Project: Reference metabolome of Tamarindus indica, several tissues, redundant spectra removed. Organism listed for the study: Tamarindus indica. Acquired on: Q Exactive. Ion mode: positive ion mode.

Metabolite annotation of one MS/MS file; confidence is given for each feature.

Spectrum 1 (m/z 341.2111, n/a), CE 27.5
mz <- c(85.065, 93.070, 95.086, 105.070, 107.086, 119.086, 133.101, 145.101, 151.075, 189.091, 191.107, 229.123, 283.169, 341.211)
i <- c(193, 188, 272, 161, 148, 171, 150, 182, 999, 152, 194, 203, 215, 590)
annotation <- c(NA, "C7H9+", "C7H11+", "C8H9+", "C8H11+", "C9H11+", "C10H13+", "C11H13+ loss of C11H16O3", "C9H11O2+ loss of C13H18O", "C12H13O2+ loss of C10H16O", "C12H15O2+ loss of C10H14O", "C15H17O2+ loss of C7H12O", NA, "C22H29O3+ precursor")
Interpretation: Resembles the [M+H]+ spectrum of 17alpha-Ethinylestradiol-3-methylether (C#CC1(O)CCC2C3CCc4cc(OC)ccc4C3CCC21C, m/z 311.2006); the precursor differs by +CH2O. So [M+H]+ of C22H28O3. The link is tentative.

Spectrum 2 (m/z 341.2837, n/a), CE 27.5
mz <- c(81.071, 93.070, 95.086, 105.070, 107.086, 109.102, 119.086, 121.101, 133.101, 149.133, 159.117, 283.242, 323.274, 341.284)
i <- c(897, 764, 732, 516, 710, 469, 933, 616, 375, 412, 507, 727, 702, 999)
annotation <- c("C6H9+", "C7H9+", "C7H11+", "C8H9+", "C8H11+", "C8H13+", "C9H11+", "C9H13+", "C10H13+", "C11H17+ loss of C13H20O", "C12H15+ loss of C12H22O", "C21H31+ loss of C3H6O", "C24H35+ loss of H2O", "C24H37O+ precursor")
Interpretation: The ion is C24H37O+.

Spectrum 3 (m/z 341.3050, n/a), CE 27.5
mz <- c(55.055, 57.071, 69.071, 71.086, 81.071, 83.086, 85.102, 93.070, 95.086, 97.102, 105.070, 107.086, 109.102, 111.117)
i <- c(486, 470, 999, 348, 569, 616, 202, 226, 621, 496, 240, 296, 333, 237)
annotation <- c("C4H7+", "C4H9+", "C5H9+", "C5H11+", "C6H9+", "C6H11+", "C6H13+", "C7H9+", "C7H11+", "C7H13+", "C8H9+", "C8H11+", "C8H13+", "C8H15+")
Interpretation: The ion is C21H41O3+.

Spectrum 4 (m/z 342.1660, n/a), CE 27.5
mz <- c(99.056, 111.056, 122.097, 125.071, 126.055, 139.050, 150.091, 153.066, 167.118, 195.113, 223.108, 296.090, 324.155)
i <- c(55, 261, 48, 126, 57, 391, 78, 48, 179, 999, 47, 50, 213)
annotation <- c("C4H7N2O+", "C5H7N2O+", "C8H12N+", "C6H9N2O+", "C6H8NO2+", "C6H7N2O2+", "C9H12NO+ loss of C6H12N2O5", "C7H9N2O2+ loss of C8H15NO4", "C9H15N2O+ loss of C6H9NO5", "C10H15N2O2+ loss of C5H9NO4", "C11H15N2O3+ loss of C4H9NO3", NA, "C15H22N3O5+ loss of H2O")
Interpretation: Ion C15H24N3O6+, likely [M+H]+ of C15H23N3O6; structure open. Likely class: Carboxylic acids and derivatives.

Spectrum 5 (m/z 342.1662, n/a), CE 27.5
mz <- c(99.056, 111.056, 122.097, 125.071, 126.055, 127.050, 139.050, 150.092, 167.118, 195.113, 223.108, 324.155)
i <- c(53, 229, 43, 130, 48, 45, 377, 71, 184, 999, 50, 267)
annotation <- c("C4H7N2O+", "C5H7N2O+", "C8H12N+", "C6H9N2O+", "C6H8NO2+", "C5H7N2O2+", "C6H7N2O2+", "C9H12NO+ loss of C6H12N2O5", "C9H15N2O+ loss of C6H9NO5", "C10H15N2O2+ loss of C5H9NO4", "C11H15N2O3+ loss of C4H9NO3", "C15H22N3O5+ loss of H2O")
Interpretation: Ion C15H24N3O6+, likely [M+H]+ of C15H23N3O6; structure open. Likely class: Carboxylic acids and derivatives.

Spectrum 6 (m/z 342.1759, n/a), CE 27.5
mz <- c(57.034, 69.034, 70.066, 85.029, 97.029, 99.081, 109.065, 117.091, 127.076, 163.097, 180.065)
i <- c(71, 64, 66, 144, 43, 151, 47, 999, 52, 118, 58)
annotation <- c("C3H5O+", "C4H5O+", NA, "C4H5O2+", "C5H5O2+", "C6H11O+", "C7H9O+", "C6H13O2+", "C7H11O2+", "C7H15O4+ loss of C6H13NO5", "C9H10NO3+ loss of C4H18O6")
Interpretation: Ion C13H28NO9+, likely [M+NH4]+ of C13H24O9; structure open.

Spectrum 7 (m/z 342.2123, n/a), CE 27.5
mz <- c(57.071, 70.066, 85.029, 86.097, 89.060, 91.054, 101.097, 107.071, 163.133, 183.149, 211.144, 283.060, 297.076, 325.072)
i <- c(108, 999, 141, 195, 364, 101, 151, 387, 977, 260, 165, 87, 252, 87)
annotation <- c("C4H9+", NA, "C4H5O2+", NA, "C4H9O2+", "C7H7+", "C6H13O+", "C4H11O3+", "C8H19O3+ loss of C6H13NO5", NA, NA, NA, NA, NA)
Interpretation: The ion is C14H32NO8+. Likely class: Organooxygen compounds.

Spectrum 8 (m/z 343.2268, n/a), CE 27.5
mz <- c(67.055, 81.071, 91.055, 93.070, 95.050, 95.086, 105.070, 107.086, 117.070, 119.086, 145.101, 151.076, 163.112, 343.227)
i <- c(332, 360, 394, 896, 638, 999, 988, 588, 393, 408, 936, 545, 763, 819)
annotation <- c("C5H7+", "C6H9+", "C7H7+", "C7H9+", "C6H7O+", "C7H11+", "C8H9+", "C8H11+", "C9H9+", "C9H11+", "C11H13+ loss of C11H18O3", "C9H11O2+ loss of C13H20O", "C11H15O+ loss of C11H16O2", "C22H31O3+ precursor")
Interpretation: The ion is C22H31O3+.

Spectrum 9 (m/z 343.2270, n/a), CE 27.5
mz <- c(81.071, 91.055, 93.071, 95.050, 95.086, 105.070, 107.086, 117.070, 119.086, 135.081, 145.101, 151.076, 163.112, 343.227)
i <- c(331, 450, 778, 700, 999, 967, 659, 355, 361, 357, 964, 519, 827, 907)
annotation <- c("C6H9+", "C7H7+", "C7H9+", "C6H7O+", "C7H11+", "C8H9+", "C8H11+", "C9H9+", "C9H11+", "C9H11O+", "C11H13+ loss of C11H18O3", "C9H11O2+ loss of C13H20O", "C11H15O+ loss of C11H16O2", "C22H31O3+ precursor")
Interpretation: The ion is C22H31O3+.

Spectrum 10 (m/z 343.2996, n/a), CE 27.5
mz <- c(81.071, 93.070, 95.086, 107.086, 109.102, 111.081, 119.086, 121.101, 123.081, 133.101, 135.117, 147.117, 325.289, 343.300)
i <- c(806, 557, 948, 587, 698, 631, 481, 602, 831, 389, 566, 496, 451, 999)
annotation <- c("C6H9+", "C7H9+", "C7H11+", "C8H11+", "C8H13+", "C7H11O+", "C9H11+", "C9H13+", "C8H11O+", "C10H13+", "C10H15+", "C11H15+ loss of C13H24O", "C24H37+ loss of H2O", "C24H39O+ precursor")
Interpretation: The ion is C24H39O+. Likely class: Steroids and steroid derivatives.

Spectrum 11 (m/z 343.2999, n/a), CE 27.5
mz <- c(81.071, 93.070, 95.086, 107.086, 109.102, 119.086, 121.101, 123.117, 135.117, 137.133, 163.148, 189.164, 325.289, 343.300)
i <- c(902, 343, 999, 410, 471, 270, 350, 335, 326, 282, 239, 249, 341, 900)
annotation <- c("C6H9+", "C7H9+", "C7H11+", "C8H11+", "C8H13+", "C9H11+", "C9H13+", "C9H15+", "C10H15+", "C10H17+", "C12H19+ loss of C12H20O", "C14H21+ loss of C10H18O", "C24H37+ loss of H2O", "C24H39O+ precursor")
Interpretation: The ion is C24H39O+. Likely class: Steroids and steroid derivatives.

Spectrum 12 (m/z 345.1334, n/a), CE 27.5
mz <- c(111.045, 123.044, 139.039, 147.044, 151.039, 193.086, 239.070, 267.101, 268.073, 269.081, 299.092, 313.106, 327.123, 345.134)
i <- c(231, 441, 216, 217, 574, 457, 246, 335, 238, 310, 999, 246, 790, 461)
annotation <- c("C6H7O2+", "C7H7O2+", "C7H7O3+", "C9H7O2+ loss of C10H14O4", "C8H7O3+ loss of C11H14O3", "C11H13O3+ loss of C8H8O3", "C15H11O3+ loss of C4H10O3", "C17H15O3+ loss of C2H6O3", "C16H12O4+•", "C16H13O4+ loss of C3H8O2", "C17H15O5+ loss of C2H6O", NA, "C19H19O5+ loss of H2O", "C19H21O6+ precursor")
Interpretation: Ion C19H21O6+, likely [M+H]+ of C19H20O6; structure open. Likely class: 2-arylbenzofuran flavonoids.

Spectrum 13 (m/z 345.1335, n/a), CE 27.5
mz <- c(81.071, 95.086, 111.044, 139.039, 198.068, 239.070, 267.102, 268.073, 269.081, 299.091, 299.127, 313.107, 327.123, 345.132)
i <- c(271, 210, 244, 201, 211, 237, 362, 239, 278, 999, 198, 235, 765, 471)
annotation <- c("C6H9+", "C7H11+", "C6H7O2+", "C7H7O3+", "C13H10O2+•", "C15H11O3+ loss of C4H10O3", "C17H15O3+ loss of C2H6O3", "C16H12O4+•", "C16H13O4+ loss of C3H8O2", "C17H15O5+ loss of C2H6O", "C18H19O4+ loss of CH2O2", "C18H17O5+ loss of CH4O", "C19H19O5+ loss of H2O", "C19H21O6+ precursor")
Interpretation: Ion C19H21O6+; neutral C19H20O6, RDBE 10; structure open.

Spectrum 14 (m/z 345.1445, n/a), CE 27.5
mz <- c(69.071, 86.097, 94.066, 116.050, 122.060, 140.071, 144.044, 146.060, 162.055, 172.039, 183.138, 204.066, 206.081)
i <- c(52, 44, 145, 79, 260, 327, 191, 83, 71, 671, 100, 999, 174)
annotation <- c("C5H9+", "C5H12N+", "C6H8N+", "C8H6N+", "C7H8NO+", "C7H10NO2+", "C9H6NO+", "C9H8NO+ loss of C9H13NO4", "C9H8NO2+ loss of C9H13NO3", "C10H6NO2+ loss of C8H15NO3", NA, "C11H10NO3+ loss of C7H11NO2", "C11H12NO3+ loss of C7H9NO2")
Interpretation: Ion C18H21N2O5+; neutral C18H20N2O5, RDBE 10; structure open.

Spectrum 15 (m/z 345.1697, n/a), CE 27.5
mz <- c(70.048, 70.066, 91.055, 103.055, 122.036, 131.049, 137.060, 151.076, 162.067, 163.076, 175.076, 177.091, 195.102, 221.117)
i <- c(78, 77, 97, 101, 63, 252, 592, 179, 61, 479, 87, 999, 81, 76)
annotation <- c(NA, NA, "C7H7+", "C8H7+", NA, "C9H7O+", "C8H9O2+", "C9H11O2+ loss of C11H14O3", NA, "C10H11O2+ loss of C10H14O3", "C11H11O2+ loss of C9H14O3", "C11H13O2+ loss of C9H12O3", "C11H15O3+ loss of C9H10O2", "C13H17O3+ loss of C7H8O2")
Interpretation: The ion is C20H25O5+.

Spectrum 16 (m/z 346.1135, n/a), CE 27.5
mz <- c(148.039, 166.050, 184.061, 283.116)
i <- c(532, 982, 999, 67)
annotation <- c("C8H6NO2+ loss of C6H14O7", "C8H8NO3+ loss of C6H12O6", "C8H10NO4+ loss of C6H10O5", NA)
Interpretation: Ion C14H20NO9+, likely [M+H]+ of C14H19NO9; structure open.

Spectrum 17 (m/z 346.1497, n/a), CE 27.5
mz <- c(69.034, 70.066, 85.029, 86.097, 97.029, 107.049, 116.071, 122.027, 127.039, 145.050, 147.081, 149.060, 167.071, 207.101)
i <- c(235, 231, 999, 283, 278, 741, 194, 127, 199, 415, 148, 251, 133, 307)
annotation <- c("C4H5O+", NA, "C4H5O2+", NA, "C5H5O2+", "C7H7O+", NA, NA, "C6H7O3+", "C6H9O4+", "C10H11O+ loss of C5H13NO7", "C9H9O2+ loss of C6H15NO6", "C9H11O3+ loss of C6H13NO5", "C12H15O3+ loss of C3H9NO5")
Interpretation: The ion is C15H24NO8+. Likely class: Organooxygen compounds.

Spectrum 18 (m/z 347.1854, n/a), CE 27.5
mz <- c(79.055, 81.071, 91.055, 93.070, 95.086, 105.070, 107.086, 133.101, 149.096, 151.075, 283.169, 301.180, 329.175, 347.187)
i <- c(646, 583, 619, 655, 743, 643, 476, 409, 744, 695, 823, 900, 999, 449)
annotation <- c("C6H7+", "C6H9+", "C7H7+", "C7H9+", "C7H11+", "C8H9+", "C8H11+", "C10H13+", "C10H13O+ loss of C10H14O4", "C9H11O2+ loss of C11H16O3", "C19H23O2+ loss of CH2O2 + H2O", "C19H25O3+ loss of CH2O2", "C20H25O4+ loss of H2O", "C20H27O5+ precursor")
Interpretation: Formula only (level 4): ion C20H27O5+; adduct uncertain.

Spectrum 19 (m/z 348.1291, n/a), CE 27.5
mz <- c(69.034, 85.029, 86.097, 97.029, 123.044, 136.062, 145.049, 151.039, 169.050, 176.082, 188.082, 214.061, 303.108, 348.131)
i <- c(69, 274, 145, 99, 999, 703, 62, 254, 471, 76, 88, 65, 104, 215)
annotation <- c("C4H5O+", "C4H5O2+", NA, "C5H5O2+", "C7H7O2+", NA, "C6H9O4+", "C8H7O3+ loss of C6H15NO6", "C8H9O4+ loss of C6H13NO5", NA, NA, NA, "C13H19O8+ loss of CH3NO", "C14H22NO9+ precursor")
Interpretation: Ion C14H22NO9+, likely [M+NH4]+ of C14H18O9; structure open. Likely class: Organooxygen compounds.
Structure candidates for C14H18O9 [M+NH4]+, most likely first: 0.44 O=C(O)Cc1ccc(O)cc1OC1OC(CO)C(O)C(O)C1O | 0.17 Phenylacetic acid + 2O, O-Hex, O=C(O)Cc1cc(O)ccc1OC1OC(CO)C(O)C(O)C1O | 0.05 O=C(O)Cc1ccc(O)c(OC2OC(CO)C(O)C(O)C2O)c1 | 0.34 none of these

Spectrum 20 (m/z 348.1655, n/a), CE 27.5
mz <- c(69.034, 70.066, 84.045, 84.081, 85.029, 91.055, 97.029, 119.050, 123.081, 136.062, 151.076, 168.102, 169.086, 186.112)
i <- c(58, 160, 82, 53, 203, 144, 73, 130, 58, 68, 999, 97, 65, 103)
annotation <- c("C4H5O+", NA, NA, NA, "C4H5O2+", "C7H7+", "C5H5O2+", "C8H7O+", "C8H11O+", NA, "C9H11O2+ loss of C6H15NO6", "C9H14NO2+ loss of C6H12O6", "C9H13O3+ loss of C6H13NO5", "C9H16NO3+ loss of C6H10O5")
Interpretation: Ion C15H26NO8+, likely [M+NH4]+ of C15H22O8; structure open.
Structure candidates for C15H22O8 [M+NH4]+, most likely first: 0.15 COc1cc(CCO)ccc1OC1OC(CO)C(O)C(O)C1O | 0.08 COc1cc(CCOC2OC(CO)C(O)C(O)C2O)ccc1O | 0.04 COc1ccc(OC2OC(CO)C(O)C(O)C2O)c(CCO)c1 (in silico) | 0.73 none of these

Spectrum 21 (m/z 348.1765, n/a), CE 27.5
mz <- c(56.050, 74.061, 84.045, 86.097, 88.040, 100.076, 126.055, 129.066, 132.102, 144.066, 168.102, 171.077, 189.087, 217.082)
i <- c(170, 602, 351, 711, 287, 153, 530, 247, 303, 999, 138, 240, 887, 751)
annotation <- c("C3H6N+", "C3H8NO+", "C4H6NO+", "C5H12N+", "C3H6NO2+", "C5H10NO+", "C6H8NO2+", "C5H9N2O2+", "C6H14NO2+", "C6H10NO3+", "C9H14NO2+ loss of C5H12N2O5", "C7H11N2O3+ loss of C7H15NO4", "C7H13N2O4+ loss of C7H13NO3", "C8H13N2O5+ loss of C6H13NO2")
Interpretation: Ion C14H26N3O7+, likely [M+H]+ of C14H25N3O7; structure open.
Structure candidates for C14H25N3O7 [M+H]+, most likely first: 0.10 Asp-Thr-Leu, CC(C)CC(NC(=O)C(NC(=O)C(N)CC(=O)O)C(C)O)C(=O)O | 0.08 Asp-Thr-Ile, CCC(C)C(NC(=O)C(NC(=O)C(N)CC(=O)O)C(C)O)C(=O)O | 0.82 none of these

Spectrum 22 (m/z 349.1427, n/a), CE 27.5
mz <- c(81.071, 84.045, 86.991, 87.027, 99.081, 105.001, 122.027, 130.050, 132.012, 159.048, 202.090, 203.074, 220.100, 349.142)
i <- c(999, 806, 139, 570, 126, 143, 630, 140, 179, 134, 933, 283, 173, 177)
annotation <- c("C6H9+", "C4H6NO+", "C3H3OS+", "C4H7S+", "C6H11O+", "C3H5O2S+", "C3H8NO2S+", "C5H8NO3+", "C4H6NO2S+", "C7H11O2S+ loss of C7H14N2O4", "C9H16NO2S+ loss of C5H9NO4", "C9H15O3S+ loss of C5H10N2O3", "C9H18NO3S+ loss of C5H7NO3", "C14H25N2O6S+ precursor")
Interpretation: Ion C14H25N2O6S+, likely [M+H]+ of C14H24N2O6S; structure open. Likely class: Carboxylic acids and derivatives.

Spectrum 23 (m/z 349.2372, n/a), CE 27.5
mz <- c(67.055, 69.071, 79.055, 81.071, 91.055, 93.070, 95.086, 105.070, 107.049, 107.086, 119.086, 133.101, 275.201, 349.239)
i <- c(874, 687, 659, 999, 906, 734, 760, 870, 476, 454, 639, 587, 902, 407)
annotation <- c("C5H7+", "C5H9+", "C6H7+", "C6H9+", "C7H7+", "C7H9+", "C7H11+", "C8H9+", "C7H7O+", "C8H11+", "C9H11+", "C10H13+", "C18H27O2+ loss of C3H6O2", "C21H33O4+ precursor")
Interpretation: The ion is C21H33O4+.
Structure candidates for C21H34O5 [M+H-H2O]+, most likely first: 0.38 CCC=CCC1C(=O)C=CC1CCCCCCCC(=O)OCC(O)CO | 0.62 none of these

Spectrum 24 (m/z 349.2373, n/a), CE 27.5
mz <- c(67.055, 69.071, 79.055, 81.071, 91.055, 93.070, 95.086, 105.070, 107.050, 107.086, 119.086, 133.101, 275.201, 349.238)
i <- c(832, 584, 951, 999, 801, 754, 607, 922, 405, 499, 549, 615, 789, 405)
annotation <- c("C5H7+", "C5H9+", "C6H7+", "C6H9+", "C7H7+", "C7H9+", "C7H11+", "C8H9+", "C7H7O+", "C8H11+", "C9H11+", "C10H13+", "C18H27O2+ loss of C3H6O2", "C21H33O4+ precursor")
Interpretation: The ion is C21H33O4+.
Structure candidates for C21H34O5 [M+H-H2O]+, most likely first: 0.38 CCC=CCC1C(=O)C=CC1CCCCCCCC(=O)OCC(O)CO | 0.62 none of these

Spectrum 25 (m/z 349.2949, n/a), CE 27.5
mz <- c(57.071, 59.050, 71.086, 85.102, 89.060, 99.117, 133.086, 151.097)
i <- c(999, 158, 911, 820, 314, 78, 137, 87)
annotation <- c("C4H9+", "C3H7O+", "C5H11+", "C6H13+", NA, "C7H15+", NA, "C6H15O4+ loss of C13H26O")
Interpretation: Ion C19H41O5+, likely [M+H]+ of C19H40O5; structure open. Likely class: Organooxygen compounds.
Structure candidates for C19H40O5 [M+H]+, most likely first: 0.06 2-[2-[2-(2-undecoxyethoxy)ethoxy]ethoxy]ethanol, CCCCCCCCCCCOCCOCCOCCOCCO | 0.04 CCCCCCCCCCOCC(C)OCCOCCOCCO (in silico) | 0.90 none of these

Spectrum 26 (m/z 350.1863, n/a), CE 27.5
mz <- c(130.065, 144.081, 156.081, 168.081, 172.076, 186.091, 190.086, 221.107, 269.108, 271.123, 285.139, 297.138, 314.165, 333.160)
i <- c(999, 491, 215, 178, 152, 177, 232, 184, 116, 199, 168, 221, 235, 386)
annotation <- c("C9H8N+", "C10H10N+", "C11H10N+ loss of C10H14N2O2", "C12H10N+ loss of C9H14N2O2", "C11H10NO+ loss of C10H14N2O", "C12H12NO+ loss of C9H12N2O", "C11H12NO2+ loss of C10H12N2", "C15H13N2+ loss of C6H11NO2", "C19H13N2+ loss of C2H11NO2", "C19H15N2+ loss of C2H9NO2", "C20H17N2+ loss of CH7NO2", "C21H17N2+ loss of 2 H2O + NH3", "C21H20N3+ loss of 2 H2O", "C21H21N2O2+ loss of NH3")
Interpretation: Ion C21H24N3O2+, likely [M+H]+ of C21H23N3O2; structure open. Likely class: Indoles and derivatives.
Structure candidates for C21H23N3O2 [M+H]+, most likely first: 0.19 NCCc1c(C(c2c[nH]c3ccccc23)C(O)CO)[nH]c2ccccc12 (in silico) | 0.81 none of these

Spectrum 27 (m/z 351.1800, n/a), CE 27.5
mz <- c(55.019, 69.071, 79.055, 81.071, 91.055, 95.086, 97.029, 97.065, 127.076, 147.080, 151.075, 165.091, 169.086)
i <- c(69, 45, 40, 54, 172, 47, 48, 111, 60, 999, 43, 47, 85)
annotation <- c("C3H3O+", "C5H9+", "C6H7+", "C6H9+", "C7H7+", "C7H11+", "C5H5O2+", "C6H9O+", "C7H11O2+", "C10H11O+", "C9H11O2+", "C10H13O2+ loss of C9H14O4", "C9H13O3+ loss of C10H14O3")
Interpretation: The ion is C19H27O6+.

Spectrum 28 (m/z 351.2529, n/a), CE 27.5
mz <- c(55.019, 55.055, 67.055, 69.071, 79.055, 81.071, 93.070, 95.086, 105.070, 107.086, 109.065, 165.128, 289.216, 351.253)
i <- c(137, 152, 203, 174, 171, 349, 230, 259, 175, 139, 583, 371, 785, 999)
annotation <- c(NA, "C4H7+", "C5H7+", "C5H9+", "C6H7+", "C6H9+", "C7H9+", "C7H11+", "C8H9+", "C8H11+", "C7H9O+", "C11H17O+ loss of C10H18O3", NA, "C21H35O4+ precursor")
Interpretation: Level 3: related to the [M+H]+ ion of 5-(1,2,4a,5-tetramethyl-7-oxo-3,4,8,8a-tetrahydro-2H-naphthalen-1-yl)-3-methylpentanoic acid, CC1=CC(=O)CC2C1(C)CCC(C)C2(C)CCC(C)CC(=O)O, with +CH2O (+30.0106 Da). So [M+H]+ of C21H34O4. The formula is firmer than the structure.

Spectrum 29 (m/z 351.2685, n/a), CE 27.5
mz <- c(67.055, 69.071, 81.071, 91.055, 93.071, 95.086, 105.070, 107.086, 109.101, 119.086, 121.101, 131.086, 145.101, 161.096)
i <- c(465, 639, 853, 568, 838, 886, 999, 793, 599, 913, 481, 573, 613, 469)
annotation <- c("C5H7+", "C5H9+", "C6H9+", "C7H7+", "C7H9+", "C7H11+", "C8H9+", "C8H11+", "C8H13+", "C9H11+", "C9H13+", "C10H11+", "C11H13+", "C11H13O+ loss of C14H22")
Interpretation: The ion is C25H35O+. Likely class: Prenol lipids.

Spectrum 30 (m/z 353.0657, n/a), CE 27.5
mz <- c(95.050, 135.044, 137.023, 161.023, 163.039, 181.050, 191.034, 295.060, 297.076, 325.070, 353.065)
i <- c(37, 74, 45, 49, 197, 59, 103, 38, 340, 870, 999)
annotation <- c(NA, "C8H7O2+", "C7H5O3+", "C9H5O3+ loss of C10H8O4", "C9H7O3+ loss of C10H6O4", NA, "C10H7O4+ loss of C9H6O3", "C17H11O5+ loss of C2H2O2", "C17H13O5+ loss of C2O2", "C18H13O6+ loss of CO", "C19H13O7+ precursor")
Interpretation: Tentative composition C19H13O7+.

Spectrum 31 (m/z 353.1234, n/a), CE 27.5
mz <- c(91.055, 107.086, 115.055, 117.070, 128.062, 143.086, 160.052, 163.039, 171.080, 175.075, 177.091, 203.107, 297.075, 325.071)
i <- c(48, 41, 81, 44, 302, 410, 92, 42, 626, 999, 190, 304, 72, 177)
annotation <- c("C7H7+", "C8H11+", "C9H7+", "C9H9+", "C10H8+•", "C11H11+", NA, "C9H7O3+ loss of C8H14O5", "C12H11O+ loss of C5H10O7", "C11H11O2+ loss of C6H10O6", "C11H13O2+ loss of C6H8O6", "C13H15O2+ loss of C4H6O6", NA, NA)
Interpretation: Ion C17H21O8+, likely [M+H]+ of C17H20O8; structure open.

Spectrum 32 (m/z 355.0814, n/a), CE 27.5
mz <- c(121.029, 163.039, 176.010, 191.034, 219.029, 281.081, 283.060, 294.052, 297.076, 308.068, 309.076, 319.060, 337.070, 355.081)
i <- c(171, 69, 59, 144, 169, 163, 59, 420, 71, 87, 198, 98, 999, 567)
annotation <- c("C7H5O2+", "C9H7O3+ loss of C10H8O4", NA, "C10H7O4+ loss of C9H8O3", "C11H7O5+ loss of C8H8O2", "C17H13O4+ loss of C2H2O3", "C16H11O5+ loss of C3H4O2", "C17H10O5+•", "C17H13O5+ loss of C2H2O2", NA, "C18H13O5+ loss of CH2O2", "C19H11O5+ loss of 2 H2O", "C19H13O6+ loss of H2O", "C19H15O7+ precursor")
Interpretation: Ion C19H15O7+, likely [M+H]+ of C19H14O7; structure open.

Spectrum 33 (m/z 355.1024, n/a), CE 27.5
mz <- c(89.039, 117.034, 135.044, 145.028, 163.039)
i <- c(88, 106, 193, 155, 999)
annotation <- c("C7H5+", "C8H5O+", "C8H7O2+", "C9H5O2+", "C9H7O3+ loss of C7H12O6")
Interpretation: Putatively Chlorogenic Acid (C16H18O9, [M+H]+): O=C(C=Cc1ccc(O)c(O)c1)OC1CC(O)(C(=O)O)CC(O)C1O Could also be Cryptochlorogenic acid (O=C(C=Cc1ccc(O)c(O)c1)OC1C(O)CC(O)(C(=O)O)CC1O). Compound class: Organic oxygen compounds / Organooxygen compounds.
